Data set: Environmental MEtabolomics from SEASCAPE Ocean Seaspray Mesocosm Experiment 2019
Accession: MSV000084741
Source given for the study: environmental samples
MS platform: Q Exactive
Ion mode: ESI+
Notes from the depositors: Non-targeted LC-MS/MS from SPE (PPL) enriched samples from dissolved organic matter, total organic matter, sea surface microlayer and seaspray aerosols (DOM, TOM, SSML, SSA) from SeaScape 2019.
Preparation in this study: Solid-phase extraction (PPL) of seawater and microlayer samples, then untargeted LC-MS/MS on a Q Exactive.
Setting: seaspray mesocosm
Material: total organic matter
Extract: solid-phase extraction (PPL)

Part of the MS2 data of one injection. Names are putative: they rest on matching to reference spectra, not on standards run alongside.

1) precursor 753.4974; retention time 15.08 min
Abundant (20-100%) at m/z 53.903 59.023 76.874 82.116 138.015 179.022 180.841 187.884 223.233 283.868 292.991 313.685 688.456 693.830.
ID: Unknown.

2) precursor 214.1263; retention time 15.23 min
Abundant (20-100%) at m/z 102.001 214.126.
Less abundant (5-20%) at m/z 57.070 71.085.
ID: Assigned ions: 102.001 C3H4NOS+, 71.085 C5H11+, 57.070 C4H9+. Best structure, with high confidence: Octhilinone, CCCCCCCCn1sccc1=O (C11H19NOS, [M+H]+).
Ranked candidates for C11H19NOS [M+H]+: Octhilinone, CCCCCCCCn1sccc1=O: 0.97 | not listed: 0.03

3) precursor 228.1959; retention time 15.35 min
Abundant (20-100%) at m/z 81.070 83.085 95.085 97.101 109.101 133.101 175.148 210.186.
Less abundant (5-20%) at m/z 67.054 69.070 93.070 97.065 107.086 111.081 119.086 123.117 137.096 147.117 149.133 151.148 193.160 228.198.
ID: Assigned ions: 210.186 C13H24NO+, 175.148 C13H19+, 109.101 C8H13+, 95.085 C7H11+, 83.085 C6H11+, 81.070 C6H9+. Ion formula C13H26NO2+; adduct and structure open.

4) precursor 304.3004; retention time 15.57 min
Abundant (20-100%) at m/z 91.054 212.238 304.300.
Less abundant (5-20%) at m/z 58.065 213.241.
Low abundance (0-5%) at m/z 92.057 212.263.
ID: Fragments: 212.238 C14H30N+, 91.054 C7H7+. Benzododecinium, CCCCCCCCCCCC[N+](C)(C)Cc1ccccc1 or a close isomer (C21H38N, [M]+).
Ranked candidates for C21H38N [M]+: Benzododecinium, CCCCCCCCCCCC[N+](C)(C)Cc1ccccc1: 0.94 | not listed: 0.06

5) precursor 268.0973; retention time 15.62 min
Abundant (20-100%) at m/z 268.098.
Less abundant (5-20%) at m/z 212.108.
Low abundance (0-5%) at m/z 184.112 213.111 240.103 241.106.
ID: Ion formula C16H14NO3+; adduct and structure open.
Ranked candidates for C16H15NO4 [M+H-H2O]+: Coumarin 343, O=C(O)c1cc2cc3c4c(c2oc1=O)CCCN4CCC3: 0.30 | not listed: 0.70

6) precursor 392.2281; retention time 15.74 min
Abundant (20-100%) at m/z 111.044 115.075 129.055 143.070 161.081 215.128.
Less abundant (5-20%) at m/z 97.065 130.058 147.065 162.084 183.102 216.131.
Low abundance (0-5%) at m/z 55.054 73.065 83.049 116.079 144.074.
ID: Fragment formulas: 215.128 C11H19O4+, 161.081 C7H13O4+, 143.070 C7H11O3+, 129.055 C6H9O3+, 115.075 C6H11O2+, 111.044 C6H7O2+. Likely formula C18H30O8 ([M+NH4]+, ion C18H34NO8+).
Ranked candidates for C18H30O8 [M+NH4]+: COC(=O)CCCCC(=O)OCCCCOC(=O)CCCCC(=O)OC: 0.31 | not listed: 0.69

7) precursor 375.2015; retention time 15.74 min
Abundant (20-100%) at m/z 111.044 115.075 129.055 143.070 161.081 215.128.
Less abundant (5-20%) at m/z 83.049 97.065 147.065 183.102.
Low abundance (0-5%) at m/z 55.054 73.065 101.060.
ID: Main product ions: 161.081 C7H13O4+, 143.070 C7H11O3+, 129.055 C6H9O3+, 115.075 C6H11O2+. Ion formula C18H31O8+; adduct and structure open.

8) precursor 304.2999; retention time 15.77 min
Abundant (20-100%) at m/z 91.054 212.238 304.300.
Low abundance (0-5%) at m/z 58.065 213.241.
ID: Main product ions: 212.238 C14H30N+, 91.054 C7H7+, 58.065 C3H8N+. Benzododecinium, CCCCCCCCCCCC[N+](C)(C)Cc1ccccc1 or a close isomer (C21H38N, [M]+).
Ranked candidates for C21H38N [M]+: Benzododecinium, CCCCCCCCCCCC[N+](C)(C)Cc1ccccc1: 0.95 | not listed: 0.05

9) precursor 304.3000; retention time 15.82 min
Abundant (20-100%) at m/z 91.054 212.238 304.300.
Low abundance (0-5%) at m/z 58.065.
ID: Fragment formulas: 212.238 C14H30N+, 91.054 C7H7+, 58.065 C3H8N+. Ion formula C21H38N+; adduct and structure open.

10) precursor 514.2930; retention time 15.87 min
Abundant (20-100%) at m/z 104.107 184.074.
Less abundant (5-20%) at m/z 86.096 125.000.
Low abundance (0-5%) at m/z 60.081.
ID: Assigned ions: 184.074 C5H15NO4P+, 104.107 C5H14NO+, 86.096 C5H12N+. LPC 18:5, C26H44NO7P, [M+H]+; lysophosphatidylcholine by its class-specific fragments.

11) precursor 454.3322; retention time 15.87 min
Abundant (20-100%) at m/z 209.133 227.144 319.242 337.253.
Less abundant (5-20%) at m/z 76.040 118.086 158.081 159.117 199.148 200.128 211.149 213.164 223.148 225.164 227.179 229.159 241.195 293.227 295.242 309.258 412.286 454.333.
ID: Main product ions: 337.253 C24H33O+, 319.242 C24H31+. Likely formula C29H47NO5 ([M+H-2H2O]+, ion C29H44NO3+).

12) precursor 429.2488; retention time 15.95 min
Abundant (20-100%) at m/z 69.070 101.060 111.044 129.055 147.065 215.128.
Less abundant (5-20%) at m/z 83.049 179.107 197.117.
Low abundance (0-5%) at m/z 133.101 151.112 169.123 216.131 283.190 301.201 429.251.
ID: Assigned ions: 215.128 C11H19O4+, 147.065 C6H11O4+, 129.055 C6H9O3+. Ion formula C22H37O8+; adduct and structure open.

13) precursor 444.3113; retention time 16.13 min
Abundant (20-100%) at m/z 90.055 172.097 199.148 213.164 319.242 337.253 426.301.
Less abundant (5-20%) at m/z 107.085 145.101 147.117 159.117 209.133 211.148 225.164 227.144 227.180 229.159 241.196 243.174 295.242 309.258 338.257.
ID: Peaks explained: 337.253 C24H33O+, 319.242 C24H31+, 213.164 C16H21+, 199.148 C15H19+, 172.097 C8H14NO3+, 90.055 C3H8NO2+. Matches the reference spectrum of Ala-CA. Formula C27H45NO6, ion [M+H-2H2O]+, structure CC(NC(=O)CCC(C)C1CCC2C3C(O)CC4CC(O)CCC4(C)C3CC(O)C12C)C(=O)O.

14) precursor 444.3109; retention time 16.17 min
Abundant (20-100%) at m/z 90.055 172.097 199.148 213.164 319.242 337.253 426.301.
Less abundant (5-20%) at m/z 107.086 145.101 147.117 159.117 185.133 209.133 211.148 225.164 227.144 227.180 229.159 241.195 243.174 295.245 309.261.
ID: Assigned ions: 337.253 C24H33O+, 319.242 C24H31+. [M+H-2H2O]+, C27H45NO6, CC(NC(=O)CCC(C)C1CCC2C3C(O)CC4CC(O)CCC4(C)C3CC(O)C12C)C(=O)O, Ala-CA [level 2]

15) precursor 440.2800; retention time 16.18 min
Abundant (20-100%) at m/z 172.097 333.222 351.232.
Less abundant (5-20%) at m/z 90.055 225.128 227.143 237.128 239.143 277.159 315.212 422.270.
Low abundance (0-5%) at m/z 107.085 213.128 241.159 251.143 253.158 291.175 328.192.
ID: Fragment formulas: 351.232 C24H31O2+, 333.222 C24H29O+, 172.097 C8H14NO3+. Ion formula C27H38NO4+; adduct and structure open. Class: Steroids and steroid derivatives.

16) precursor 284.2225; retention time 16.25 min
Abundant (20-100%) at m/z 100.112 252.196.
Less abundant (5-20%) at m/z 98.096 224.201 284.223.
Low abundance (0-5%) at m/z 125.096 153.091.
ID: Peaks explained: 252.196 C15H26NO2+, 224.201 C14H26NO+, 100.112 C6H14N+, 98.096 C6H12N+. Ion formula C16H30NO3+; adduct and structure open.

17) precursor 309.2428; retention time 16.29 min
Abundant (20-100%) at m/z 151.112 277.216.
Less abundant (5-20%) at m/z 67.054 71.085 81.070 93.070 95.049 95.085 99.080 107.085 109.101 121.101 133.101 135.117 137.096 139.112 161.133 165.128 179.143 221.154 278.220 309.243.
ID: Peaks explained: 277.216 C18H29O2+, 151.112 C10H15O+. Ion formula C19H33O3+; adduct and structure open. Possibly formed in the source.

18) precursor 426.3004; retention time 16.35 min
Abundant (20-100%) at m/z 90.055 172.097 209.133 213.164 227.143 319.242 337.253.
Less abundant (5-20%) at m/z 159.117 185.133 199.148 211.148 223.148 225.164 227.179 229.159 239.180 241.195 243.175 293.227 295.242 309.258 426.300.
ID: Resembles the [M+H-2H2O]+ spectrum of Ala-DCA (CC(NC(=O)CCC(C)C1CCC2C3CCC4CC(O)CCC4(C)C3CC(O)C12C)C(=O)O, m/z 428.3159); the precursor differs by -H2. That gives C27H40NO3+. The link is tentative.

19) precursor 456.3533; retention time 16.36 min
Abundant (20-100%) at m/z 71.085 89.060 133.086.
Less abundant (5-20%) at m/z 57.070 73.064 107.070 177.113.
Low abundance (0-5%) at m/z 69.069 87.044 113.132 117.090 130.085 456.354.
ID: Peaks explained: 133.086 C6H13O3+, 89.060 C4H9O2+. Likely formula C22H46O8 ([M+NH4]+, ion C22H50NO8+). Class: Organooxygen compounds.
Ranked candidates for C22H46O8 [M+NH4]+: CCCCCCCCOCCOCCOCCOCCOCCOCCOCCO: 0.47 | CCCCC(CC)COCCOCCOCCOCCOCCOCCOCCO: 0.09 | not listed: 0.44

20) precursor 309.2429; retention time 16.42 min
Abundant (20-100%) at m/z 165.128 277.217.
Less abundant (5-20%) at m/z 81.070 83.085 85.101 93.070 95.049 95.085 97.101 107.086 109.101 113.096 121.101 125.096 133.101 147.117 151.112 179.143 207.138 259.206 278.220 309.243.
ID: Fragment formulas: 277.217 C18H29O2+, 165.128 C11H17O+. Ion formula C19H33O3+; adduct and structure open. Class: Fatty Acyls.

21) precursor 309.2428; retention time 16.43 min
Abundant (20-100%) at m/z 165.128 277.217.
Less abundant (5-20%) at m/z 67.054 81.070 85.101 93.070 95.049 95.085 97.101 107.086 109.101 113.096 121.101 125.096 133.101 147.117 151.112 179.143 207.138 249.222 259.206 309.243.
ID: Fragment formulas: 277.217 C18H29O2+, 165.128 C11H17O+, 151.112 C10H15O+. Ion formula C19H33O3+; adduct and structure open.

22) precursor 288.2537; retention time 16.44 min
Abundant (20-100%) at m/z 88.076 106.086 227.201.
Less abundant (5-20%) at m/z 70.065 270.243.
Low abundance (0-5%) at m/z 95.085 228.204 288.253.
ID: Assigned ions: 106.086 C4H12NO2+, 88.076 C4H10NO+. [M+H]+, C16H33NO3, CCCCCCCCCCCC(=O)N(CCO)CCO, Lauryl diethanolamide [level 2] Chain isomers are possible.

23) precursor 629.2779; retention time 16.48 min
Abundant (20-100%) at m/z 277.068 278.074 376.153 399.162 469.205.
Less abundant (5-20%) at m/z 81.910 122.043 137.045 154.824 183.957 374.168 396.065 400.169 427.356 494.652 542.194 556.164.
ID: No confident match or formula.

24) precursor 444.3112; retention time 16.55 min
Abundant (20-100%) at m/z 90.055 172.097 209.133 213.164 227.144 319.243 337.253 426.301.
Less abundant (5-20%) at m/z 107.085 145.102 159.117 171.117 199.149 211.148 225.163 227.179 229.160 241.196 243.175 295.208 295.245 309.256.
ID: Assigned ions: 337.253 C24H33O+, 319.243 C24H31+, 227.144 C16H19O+, 90.055 C3H8NO2+. Neutral formula C27H45NO6 ([M+H-2H2O]+); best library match Ala-CA, SMILES CC(NC(=O)CCC(C)C1CCC2C3C(O)CC4CC(O)CCC4(C)C3CC(O)C12C)C(=O)O.

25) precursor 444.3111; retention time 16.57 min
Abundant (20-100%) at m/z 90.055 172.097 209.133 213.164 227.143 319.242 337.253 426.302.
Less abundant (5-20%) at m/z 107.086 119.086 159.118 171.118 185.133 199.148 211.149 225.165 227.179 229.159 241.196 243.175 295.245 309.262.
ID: Assigned ions: 337.253 C24H33O+, 319.242 C24H31+, 90.055 C3H8NO2+. C27H45NO6, seen as [M+H-2H2O]+. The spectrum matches Ala-CA, C1C(O)C2C(CC(O)C3(C)C(C(C)CCC(=O)NC(C)C(=O)O)CCC23)C2(C)CCC(O)CC12 (MSI level 2).
